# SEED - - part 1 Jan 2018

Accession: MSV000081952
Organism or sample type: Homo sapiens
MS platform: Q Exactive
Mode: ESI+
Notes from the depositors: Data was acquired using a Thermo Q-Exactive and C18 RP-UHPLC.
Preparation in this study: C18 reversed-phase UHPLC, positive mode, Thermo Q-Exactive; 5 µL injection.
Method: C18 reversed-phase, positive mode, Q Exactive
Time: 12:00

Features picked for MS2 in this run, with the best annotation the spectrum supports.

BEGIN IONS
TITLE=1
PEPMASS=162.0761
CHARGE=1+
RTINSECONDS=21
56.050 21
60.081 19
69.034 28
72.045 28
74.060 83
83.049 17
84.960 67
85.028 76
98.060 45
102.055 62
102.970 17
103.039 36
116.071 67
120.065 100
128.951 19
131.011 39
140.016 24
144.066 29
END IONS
Likely formula C6H11NO4 ([M+H]+, ion C6H12NO4+). Class: Carboxylic acids and derivatives. Estimated probability 0.90.
Peak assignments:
m/z 144.066 C6H10NO3+
m/z 120.065 C4H10NO3+
m/z 116.071 C5H10NO2+
m/z 103.039 C4H7O3+
m/z 102.055 C4H8NO2+
m/z 98.060 C5H8NO+
m/z 85.028 C4H5O2+
m/z 83.049 C5H7O+
m/z 74.060 C3H8NO+
m/z 72.045 C3H6NO+
m/z 69.034 C4H5O+
m/z 60.081 C3H10N+
m/z 56.050 C3H6N+
Chance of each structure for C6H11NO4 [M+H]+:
N-acetyl-threonine, CC(=O)NC(C(=O)O)C(C)O: 15%
none of these: 85%

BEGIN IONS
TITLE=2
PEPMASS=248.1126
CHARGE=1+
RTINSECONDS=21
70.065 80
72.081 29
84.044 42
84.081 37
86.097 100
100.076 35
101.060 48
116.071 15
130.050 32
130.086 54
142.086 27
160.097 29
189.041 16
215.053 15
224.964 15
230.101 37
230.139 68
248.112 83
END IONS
Likely formula C10H17NO6 ([M+H]+, ion C10H18NO6+). Estimated probability 0.92.
Peak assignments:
m/z 248.112 precursor
m/z 230.101 C10H16NO5+
m/z 160.097 C7H14NO3+
m/z 142.086 C7H12NO2+
m/z 130.086 C6H12NO2+
m/z 130.050 C5H8NO3+
m/z 116.071 C5H10NO2+
m/z 101.060 C5H9O2+
m/z 100.076 C5H10NO+
m/z 86.097 C5H12N+
m/z 84.081 C5H10N+
m/z 84.044 C4H6NO+
m/z 72.081 C4H10N+
m/z 70.065 C4H8N+

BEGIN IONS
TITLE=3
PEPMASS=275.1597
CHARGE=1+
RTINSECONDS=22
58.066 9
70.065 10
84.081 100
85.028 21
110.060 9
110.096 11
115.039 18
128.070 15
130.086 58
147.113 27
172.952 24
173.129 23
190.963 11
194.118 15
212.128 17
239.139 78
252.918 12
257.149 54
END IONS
Likely formula C12H22N2O5 ([M+H]+, ion C12H23N2O5+). Class: Carboxylic acids and derivatives. Estimated probability 0.94.
Peak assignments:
m/z 257.149 C12H21N2O4+
m/z 239.139 C12H19N2O3+
m/z 212.128 C11H18NO3+
m/z 194.118 C11H16NO2+
m/z 173.129 C8H17N2O2+
m/z 147.113 C6H15N2O2+
m/z 130.086 C6H12NO2+
m/z 128.070 C6H10NO2+
m/z 115.039 C5H7O3+
m/z 110.096 C7H12N+
m/z 110.060 C6H8NO+
m/z 85.028 C4H5O2+
m/z 84.081 C5H10N+
m/z 70.065 C4H8N+
m/z 58.066 C3H8N+

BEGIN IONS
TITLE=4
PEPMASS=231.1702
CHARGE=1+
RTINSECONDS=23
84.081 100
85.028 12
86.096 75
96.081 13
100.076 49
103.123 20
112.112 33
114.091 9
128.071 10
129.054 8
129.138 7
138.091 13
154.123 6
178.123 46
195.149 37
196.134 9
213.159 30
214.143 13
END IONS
Likely formula C11H22N2O3 ([M+H]+, ion C11H23N2O3+). Estimated probability 0.95.
Peak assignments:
m/z 214.143 C11H20NO3+
m/z 213.159 C11H21N2O2+
m/z 196.134 C11H18NO2+
m/z 195.149 C11H19N2O+
m/z 178.123 C11H16NO+
m/z 154.123 C9H16NO+
m/z 138.091 C8H12NO+
m/z 129.138 C7H17N2+
m/z 129.054 C6H9O3+
m/z 128.071 C6H10NO2+
m/z 114.091 C6H12NO+
m/z 112.112 C7H14N+
m/z 103.123 C5H15N2+
m/z 100.076 C5H10NO+
m/z 96.081 C6H10N+
m/z 86.096 C5H12N+
m/z 85.028 C4H5O2+
m/z 84.081 C5H10N+

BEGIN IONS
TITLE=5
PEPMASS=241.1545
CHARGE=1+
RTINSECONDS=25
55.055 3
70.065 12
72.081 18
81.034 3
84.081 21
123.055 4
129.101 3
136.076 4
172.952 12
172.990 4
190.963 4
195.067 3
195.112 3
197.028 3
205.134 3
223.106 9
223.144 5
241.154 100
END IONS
Composition C12H21N2O3+; not identified further. Estimated probability 0.98.
Peak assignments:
m/z 241.154 precursor
m/z 223.144 C12H19N2O2+
m/z 205.134 C12H17N2O+
m/z 136.076 C8H10NO+
m/z 129.101 C6H13N2O+
m/z 123.055 C6H7N2O+
m/z 84.081 C5H10N+
m/z 81.034 C5H5O+
m/z 72.081 C4H10N+
m/z 70.065 C4H8N+
m/z 55.055 C4H7+

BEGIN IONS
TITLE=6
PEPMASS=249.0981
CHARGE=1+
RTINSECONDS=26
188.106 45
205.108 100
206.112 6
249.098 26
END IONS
Best formula C11H12N4O3 as [M+H]+; not identified further.
Peak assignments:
m/z 249.098 precursor
m/z 205.108 C10H13N4O+
m/z 188.106 C10H12N4+•

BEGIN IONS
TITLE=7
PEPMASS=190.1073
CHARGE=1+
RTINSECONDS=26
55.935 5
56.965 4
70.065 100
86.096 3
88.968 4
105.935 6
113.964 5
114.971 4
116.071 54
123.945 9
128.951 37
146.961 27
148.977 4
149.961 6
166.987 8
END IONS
Composition C8H16NO4+; not identified further. Class: Carboxylic acids and derivatives. Estimated probability 1.00.
Peak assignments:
m/z 116.071 C5H10NO2+
m/z 70.065 C4H8N+

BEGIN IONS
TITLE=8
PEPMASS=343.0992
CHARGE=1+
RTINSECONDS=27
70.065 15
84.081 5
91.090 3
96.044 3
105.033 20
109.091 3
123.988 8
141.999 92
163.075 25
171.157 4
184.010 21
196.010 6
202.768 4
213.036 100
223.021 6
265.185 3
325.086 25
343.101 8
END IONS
Likely formula C11H22N2O6S2 ([M+H]+, ion C11H23N2O6S2+). Class: Carboxylic acids and derivatives. Estimated probability 0.95.
Peak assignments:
m/z 343.101 precursor
m/z 223.021 C6H11N2O3S2+
m/z 213.036 C5H13N2O3S2+
m/z 196.010 C5H10NO3S2+
m/z 184.010 C4H10NO3S2+
m/z 163.075 C10H11O2+
m/z 141.999 C2H8NO2S2+
m/z 105.033 C7H5O+
m/z 84.081 C5H10N+
m/z 70.065 C4H8N+
Chance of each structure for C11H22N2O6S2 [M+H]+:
CC(C)(CO)C(O)C(=O)NCCC(=O)NCCS(=O)(O)=S (in silico): 22%
none of these: 78%

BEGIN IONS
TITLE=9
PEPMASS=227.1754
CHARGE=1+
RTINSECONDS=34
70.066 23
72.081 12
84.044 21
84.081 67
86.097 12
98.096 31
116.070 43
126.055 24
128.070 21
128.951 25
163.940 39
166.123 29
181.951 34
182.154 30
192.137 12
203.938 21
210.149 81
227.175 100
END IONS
Composition C12H23N2O2+; not identified further. Estimated probability 0.98.
Peak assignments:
m/z 227.175 precursor
m/z 210.149 C12H20NO2+
m/z 192.137 C12H18NO+
m/z 182.154 C11H20NO+
m/z 166.123 C10H16NO+
m/z 128.070 C6H10NO2+
m/z 126.055 C6H8NO2+
m/z 116.070 C5H10NO2+
m/z 98.096 C6H12N+
m/z 86.097 C5H12N+
m/z 84.081 C5H10N+
m/z 84.044 C4H6NO+
m/z 72.081 C4H10N+
m/z 70.066 C4H8N+

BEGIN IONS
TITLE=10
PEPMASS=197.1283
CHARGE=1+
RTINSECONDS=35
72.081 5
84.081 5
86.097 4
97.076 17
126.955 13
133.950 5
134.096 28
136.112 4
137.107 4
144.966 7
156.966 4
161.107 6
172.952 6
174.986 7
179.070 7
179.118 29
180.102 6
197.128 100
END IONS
Composition C10H17N2O2+; not identified further. Estimated probability 0.99.
Peak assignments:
m/z 197.128 precursor
m/z 180.102 C10H14NO2+
m/z 179.118 C10H15N2O+
m/z 161.107 C10H13N2+
m/z 137.107 C8H13N2+
m/z 136.112 C9H14N+
m/z 134.096 C9H12N+
m/z 97.076 C5H9N2+
m/z 86.097 C5H12N+
m/z 84.081 C5H10N+
m/z 72.081 C4H10N+

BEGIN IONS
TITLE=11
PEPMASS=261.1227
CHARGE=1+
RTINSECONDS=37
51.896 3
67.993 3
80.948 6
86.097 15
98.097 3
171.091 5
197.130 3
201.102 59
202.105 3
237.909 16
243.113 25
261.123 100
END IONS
Likely formula C14H16N2O3 ([M+H]+, ion C14H17N2O3+). Estimated probability 0.77.
Peak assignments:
m/z 261.123 precursor
m/z 243.113 C14H15N2O2+
m/z 201.102 C12H13N2O+
m/z 171.091 C11H11N2+
m/z 98.097 C6H12N+
m/z 86.097 C5H12N+

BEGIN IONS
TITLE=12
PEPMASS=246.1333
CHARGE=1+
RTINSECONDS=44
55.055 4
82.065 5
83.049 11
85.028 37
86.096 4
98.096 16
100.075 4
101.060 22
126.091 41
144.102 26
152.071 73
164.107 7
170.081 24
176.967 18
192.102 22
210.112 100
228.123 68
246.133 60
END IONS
Likely formula C11H19NO5 ([M+H]+, ion C11H20NO5+). Estimated probability 0.71.
Peak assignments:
m/z 246.133 precursor
m/z 228.123 C11H18NO4+
m/z 210.112 C11H16NO3+
m/z 192.102 C11H14NO2+
m/z 170.081 C8H12NO3+
m/z 164.107 C10H14NO+
m/z 152.071 C8H10NO2+
m/z 144.102 C7H14NO2+
m/z 126.091 C7H12NO+
m/z 101.060 C5H9O2+
m/z 100.075 C5H10NO+
m/z 98.096 C6H12N+
m/z 86.096 C5H12N+
m/z 85.028 C4H5O2+
m/z 83.049 C5H7O+
m/z 82.065 C5H8N+
m/z 55.055 C4H7+
